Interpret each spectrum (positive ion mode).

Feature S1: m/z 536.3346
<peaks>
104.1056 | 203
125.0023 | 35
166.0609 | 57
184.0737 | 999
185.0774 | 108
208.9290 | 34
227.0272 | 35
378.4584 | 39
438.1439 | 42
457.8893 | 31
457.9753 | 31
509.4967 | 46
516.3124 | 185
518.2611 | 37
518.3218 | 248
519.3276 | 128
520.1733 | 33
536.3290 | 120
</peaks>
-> C26H51NO8P+; most likely C26H50NO8P as [M+H]+. No structure assigned. Class: Glycerophospholipids. Confidence 0.91. Elutes at 325 s.
Peaks: m/z 184.0737 C5H15NO4P+; m/z 518.3218 C26H49NO7P+

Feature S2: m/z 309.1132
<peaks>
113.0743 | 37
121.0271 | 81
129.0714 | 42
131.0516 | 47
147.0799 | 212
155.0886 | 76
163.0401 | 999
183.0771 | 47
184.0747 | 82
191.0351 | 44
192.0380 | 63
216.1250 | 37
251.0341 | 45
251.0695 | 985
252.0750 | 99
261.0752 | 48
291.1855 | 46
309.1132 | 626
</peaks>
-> C19H17O4+; most likely C19H16O4 as [M+H]+. No structure assigned. Confidence 0.95. Elutes at 330 s.
Peaks: m/z 129.0714 C10H9+; m/z 147.0799 C10H11O+; m/z 163.0401 C9H7O3+; m/z 191.0351 C10H7O4+; m/z 251.0695 C16H11O3+; m/z 309.1132 precursor

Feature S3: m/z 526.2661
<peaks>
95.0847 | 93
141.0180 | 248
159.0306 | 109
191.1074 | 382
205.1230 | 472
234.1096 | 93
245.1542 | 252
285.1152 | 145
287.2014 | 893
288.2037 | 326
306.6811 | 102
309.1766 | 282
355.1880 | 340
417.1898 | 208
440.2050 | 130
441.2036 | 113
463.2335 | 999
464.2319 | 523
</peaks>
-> Ion formula C26H40NO10+; adduct and structure open. Confidence 0.98. Elutes at 345 s.
Peaks: m/z 95.0847 C7H11+; m/z 141.0180 C6H5O4+; m/z 191.1074 C12H15O2+; m/z 205.1230 C13H17O2+; m/z 245.1542 C16H21O2+; m/z 287.2014 C19H27O2+; m/z 417.1898 C23H29O7+; m/z 441.2036 C21H31NO9+•; m/z 463.2335 C25H35O8+; m/z 464.2319 C24H34NO8+

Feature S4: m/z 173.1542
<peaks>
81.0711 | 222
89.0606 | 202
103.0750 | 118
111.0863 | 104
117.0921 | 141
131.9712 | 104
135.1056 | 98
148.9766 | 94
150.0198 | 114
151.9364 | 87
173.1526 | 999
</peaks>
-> C10H21O2+; most likely C10H20O2 as [M+H]+. No structure assigned. Confidence 0.97. Elutes at 395 s.
Peaks: m/z 81.0711 C6H9+; m/z 103.0750 C5H11O2+; m/z 117.0921 C6H13O2+; m/z 173.1526 precursor
Possible structures for C10H20O2 [M+H]+ (probability): Methyl nonanoate, CCCCCCCCC(=O)OC: 0.44; Capric acid, CCCCCCCCCC(=O)O: 0.11; 6,7-dimethyloctanoic acid, CC(C)C(C)CCCCC(=O)O: 0.03; not listed: 0.42

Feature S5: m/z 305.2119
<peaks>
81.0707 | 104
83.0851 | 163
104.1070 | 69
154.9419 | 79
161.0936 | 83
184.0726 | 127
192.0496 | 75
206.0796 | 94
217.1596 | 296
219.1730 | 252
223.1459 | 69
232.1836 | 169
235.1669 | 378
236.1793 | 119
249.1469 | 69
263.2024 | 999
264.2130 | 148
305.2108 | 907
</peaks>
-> Ion formula C19H29O3+; adduct and structure open. Confidence 0.96. Elutes at 447 s.
Peaks: m/z 81.0707 C6H9+; m/z 83.0851 C6H11+; m/z 217.1596 C15H21O+; m/z 232.1836 C16H24O+•; m/z 236.1793 C15H24O2+•; m/z 263.2024 C17H27O2+; m/z 305.2108 precursor
Possible structures for C19H28O3 [M+H]+ (probability): CC(C)C(=O)OC1C(C)(C)C2CCC(C)C23C=CC(=O)C13C: 0.18; not listed: 0.82

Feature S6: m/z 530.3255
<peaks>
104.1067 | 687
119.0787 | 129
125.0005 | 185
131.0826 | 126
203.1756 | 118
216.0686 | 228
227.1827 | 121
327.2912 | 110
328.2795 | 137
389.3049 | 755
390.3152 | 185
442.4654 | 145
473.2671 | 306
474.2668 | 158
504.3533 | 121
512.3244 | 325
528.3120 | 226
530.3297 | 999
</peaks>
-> LPE 22:4, C27H48NO7P, [M+H]+; lysophosphatidylethanolamine by its class-specific fragments. Double-bond position and branching are not determined. Elutes at 458 s.
Peaks: m/z 327.2912 C20H39O3+; m/z 389.3049 C25H41O3+; m/z 390.3152 C21H45NO3P+; m/z 473.2671 C24H42O7P+; m/z 530.3297 precursor

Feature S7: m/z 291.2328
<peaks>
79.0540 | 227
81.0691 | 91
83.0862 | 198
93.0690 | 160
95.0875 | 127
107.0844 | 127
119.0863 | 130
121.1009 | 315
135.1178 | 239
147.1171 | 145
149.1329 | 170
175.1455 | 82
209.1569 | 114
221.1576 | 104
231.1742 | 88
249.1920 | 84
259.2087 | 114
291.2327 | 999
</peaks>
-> Ion formula C19H31O2+; adduct and structure open. Confidence 0.99. Elutes at 495 s.
Peaks: m/z 79.0540 C6H7+; m/z 81.0691 C6H9+; m/z 83.0862 C6H11+; m/z 93.0690 C7H9+; m/z 119.0863 C9H11+; m/z 121.1009 C9H13+; m/z 135.1178 C10H15+; m/z 147.1171 C11H15+; m/z 149.1329 C11H17+; m/z 231.1742 C16H23O+; m/z 291.2327 precursor

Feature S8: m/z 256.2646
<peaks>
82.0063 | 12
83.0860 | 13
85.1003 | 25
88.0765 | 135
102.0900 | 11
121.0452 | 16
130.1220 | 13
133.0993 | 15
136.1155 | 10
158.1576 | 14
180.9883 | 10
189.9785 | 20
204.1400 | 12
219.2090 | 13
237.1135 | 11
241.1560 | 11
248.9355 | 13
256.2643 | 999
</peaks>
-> C16H34NO+; most likely C16H33NO as [M+H]+. No structure assigned. Confidence 0.91. Elutes at 550 s.
Peaks: m/z 83.0860 C6H11+; m/z 85.1003 C6H13+; m/z 88.0765 C4H10NO+; m/z 130.1220 C7H16NO+; m/z 256.2643 precursor
Possible structures for C16H33NO [M+H]+ (probability): Palmitamide, CCCCCCCCCCCCCCCC(N)=O: 0.13; not listed: 0.87

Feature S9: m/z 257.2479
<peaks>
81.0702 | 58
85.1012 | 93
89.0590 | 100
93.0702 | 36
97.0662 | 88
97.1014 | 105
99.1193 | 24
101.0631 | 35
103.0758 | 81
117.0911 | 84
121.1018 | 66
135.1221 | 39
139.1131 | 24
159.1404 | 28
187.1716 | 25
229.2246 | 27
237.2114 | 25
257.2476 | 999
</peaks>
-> Ion formula C16H33O2+; adduct and structure open. Confidence 1.00. Elutes at 602 s.
Peaks: m/z 81.0702 C6H9+; m/z 85.1012 C6H13+; m/z 93.0702 C7H9+; m/z 97.0662 C6H9O+; m/z 97.1014 C7H13+; m/z 103.0758 C5H11O2+; m/z 117.0911 C6H13O2+; m/z 121.1018 C9H13+; m/z 139.1131 C9H15O+; m/z 257.2476 precursor
Possible structures for C16H32O2 [M+H]+ (probability): Methyl pentadecanoate, CCCCCCCCCCCCCCC(=O)OC: 0.25; Palmitic acid, CCCCCCCCCCCCCCCC(=O)O: 0.03; not listed: 0.72

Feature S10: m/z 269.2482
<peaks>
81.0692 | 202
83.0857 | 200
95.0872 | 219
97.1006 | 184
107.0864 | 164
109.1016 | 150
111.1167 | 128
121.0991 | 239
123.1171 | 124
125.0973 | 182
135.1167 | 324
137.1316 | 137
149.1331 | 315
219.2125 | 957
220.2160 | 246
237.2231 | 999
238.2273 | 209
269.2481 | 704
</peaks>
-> Ion formula C17H33O2+; adduct and structure open. Confidence 1.00. Elutes at 654 s.
Peaks: m/z 81.0692 C6H9+; m/z 83.0857 C6H11+; m/z 97.1006 C7H13+; m/z 107.0864 C8H11+; m/z 109.1016 C8H13+; m/z 111.1167 C8H15+; m/z 123.1171 C9H15+; m/z 125.0973 C8H13O+; m/z 135.1167 C10H15+; m/z 219.2125 C16H27+; m/z 237.2231 C16H29O+; m/z 269.2481 precursor

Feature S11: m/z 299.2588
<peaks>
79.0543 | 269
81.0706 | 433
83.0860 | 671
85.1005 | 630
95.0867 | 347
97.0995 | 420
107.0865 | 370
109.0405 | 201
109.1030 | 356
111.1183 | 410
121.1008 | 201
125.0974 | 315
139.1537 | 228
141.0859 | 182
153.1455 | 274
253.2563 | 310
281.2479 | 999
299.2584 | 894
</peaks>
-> Ion formula C18H35O3+; adduct and structure open. Confidence 1.00. Elutes at 699 s.
Peaks: m/z 79.0543 C6H7+; m/z 81.0706 C6H9+; m/z 83.0860 C6H11+; m/z 85.1005 C6H13+; m/z 95.0867 C7H11+; m/z 107.0865 C8H11+; m/z 111.1183 C8H15+; m/z 121.1008 C9H13+; m/z 125.0974 C8H13O+; m/z 281.2479 C18H33O2+; m/z 299.2584 precursor
Possible structures for C18H34O3 [M+H]+ (probability): FA 18:1+1O, CCCCCCCCC1OC1CCCCCCCC(=O)O: 0.07; 10-Oxooctadecanoic acid, CCCCCCCCC(=O)CCCCCCCCC(=O)O: 0.06; 12-Oxooctadecanoic acid, CCCCCCC(=O)CCCCCCCCCCC(=O)O: 0.04; not listed: 0.83

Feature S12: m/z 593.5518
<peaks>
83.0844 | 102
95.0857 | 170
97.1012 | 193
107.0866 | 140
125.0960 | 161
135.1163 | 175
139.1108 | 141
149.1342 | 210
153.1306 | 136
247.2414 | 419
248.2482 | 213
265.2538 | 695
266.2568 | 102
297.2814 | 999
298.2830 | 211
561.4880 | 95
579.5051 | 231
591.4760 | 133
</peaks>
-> Ion formula C38H73O4+; adduct and structure open. Class: Fatty Acyls. Confidence 0.98. Elutes at 708 s.
Peaks: m/z 95.0857 C7H11+; m/z 97.1012 C7H13+; m/z 107.0866 C8H11+; m/z 125.0960 C8H13O+; m/z 135.1163 C10H15+; m/z 247.2414 C18H31+; m/z 265.2538 C18H33O+; m/z 297.2814 C19H37O2+

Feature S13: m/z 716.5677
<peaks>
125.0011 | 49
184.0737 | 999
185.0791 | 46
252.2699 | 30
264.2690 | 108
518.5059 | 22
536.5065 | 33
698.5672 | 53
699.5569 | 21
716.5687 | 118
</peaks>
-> Unknown. Elutes at 723 s.

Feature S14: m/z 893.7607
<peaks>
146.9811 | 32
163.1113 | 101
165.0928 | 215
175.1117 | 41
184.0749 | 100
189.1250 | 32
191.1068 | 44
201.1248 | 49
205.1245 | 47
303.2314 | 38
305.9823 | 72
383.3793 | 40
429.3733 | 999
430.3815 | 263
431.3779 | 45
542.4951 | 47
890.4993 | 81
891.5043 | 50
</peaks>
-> Ion formula C58H101O6+; adduct and structure open. Confidence 0.97. Elutes at 756 s.
Peaks: m/z 163.1113 C11H15O+; m/z 175.1117 C12H15O+; m/z 191.1068 C12H15O2+; m/z 205.1245 C13H17O2+; m/z 429.3733 C29H49O2+; m/z 430.3815 C29H50O2+•

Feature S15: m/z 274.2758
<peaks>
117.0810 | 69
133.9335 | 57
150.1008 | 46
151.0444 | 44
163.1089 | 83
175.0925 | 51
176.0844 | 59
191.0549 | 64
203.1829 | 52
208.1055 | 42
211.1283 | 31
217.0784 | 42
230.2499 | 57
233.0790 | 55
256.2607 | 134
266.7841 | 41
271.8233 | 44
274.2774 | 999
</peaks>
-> Unassigned. Elutes at 792 s.

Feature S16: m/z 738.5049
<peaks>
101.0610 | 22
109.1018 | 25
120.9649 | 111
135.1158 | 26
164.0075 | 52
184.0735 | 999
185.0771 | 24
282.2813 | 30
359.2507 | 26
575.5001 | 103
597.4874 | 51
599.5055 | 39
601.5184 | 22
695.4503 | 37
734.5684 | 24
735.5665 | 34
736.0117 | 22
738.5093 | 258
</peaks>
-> Ion formula C39H74NNaO8P+; adduct and structure open. Class: Glycerophospholipids. Another ion of the same compound would help confirm this. Confidence 0.92. Elutes at 797 s.
Peaks: m/z 164.0075 C2H8NNaO4P+; m/z 738.5093 precursor

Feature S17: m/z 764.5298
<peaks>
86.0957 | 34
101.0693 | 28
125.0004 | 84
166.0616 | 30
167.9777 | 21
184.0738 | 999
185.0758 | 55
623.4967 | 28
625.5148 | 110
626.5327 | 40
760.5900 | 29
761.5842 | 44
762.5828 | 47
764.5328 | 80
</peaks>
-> Ion formula probably C43H75NO8P+. Elutes at 811 s.
Peaks: m/z 125.0004 C2H6O4P+; m/z 184.0738 C5H15NO4P+; m/z 764.5328 precursor

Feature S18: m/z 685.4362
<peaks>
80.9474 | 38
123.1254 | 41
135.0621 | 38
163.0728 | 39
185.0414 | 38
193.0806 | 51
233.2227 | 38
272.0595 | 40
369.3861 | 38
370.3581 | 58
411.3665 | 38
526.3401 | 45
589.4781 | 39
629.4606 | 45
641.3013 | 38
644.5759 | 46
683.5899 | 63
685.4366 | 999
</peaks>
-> Unknown. Elutes at 818 s.

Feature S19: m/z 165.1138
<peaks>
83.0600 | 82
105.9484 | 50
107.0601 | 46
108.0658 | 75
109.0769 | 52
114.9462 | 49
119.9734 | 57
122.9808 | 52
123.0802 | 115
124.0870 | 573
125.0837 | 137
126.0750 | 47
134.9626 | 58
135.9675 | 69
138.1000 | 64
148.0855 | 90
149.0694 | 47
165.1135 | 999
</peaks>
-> Ion formula C8H13N4+; adduct and structure open. Confidence 0.94. Elutes at 871 s.
Peaks: m/z 83.0600 C4H7N2+; m/z 107.0601 C6H7N2+; m/z 109.0769 C6H9N2+; m/z 123.0802 C6H9N3+•; m/z 124.0870 C6H10N3+; m/z 125.0837 C5H9N4+; m/z 165.1135 precursor

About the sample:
Organism or sample type: Homo sapiens
MS platform: maXis 4G
Preparation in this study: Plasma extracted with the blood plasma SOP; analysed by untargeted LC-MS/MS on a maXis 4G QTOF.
Material: blood plasma
Clinical group: healthy
Study: Nobel twin study blood plasma
Accession: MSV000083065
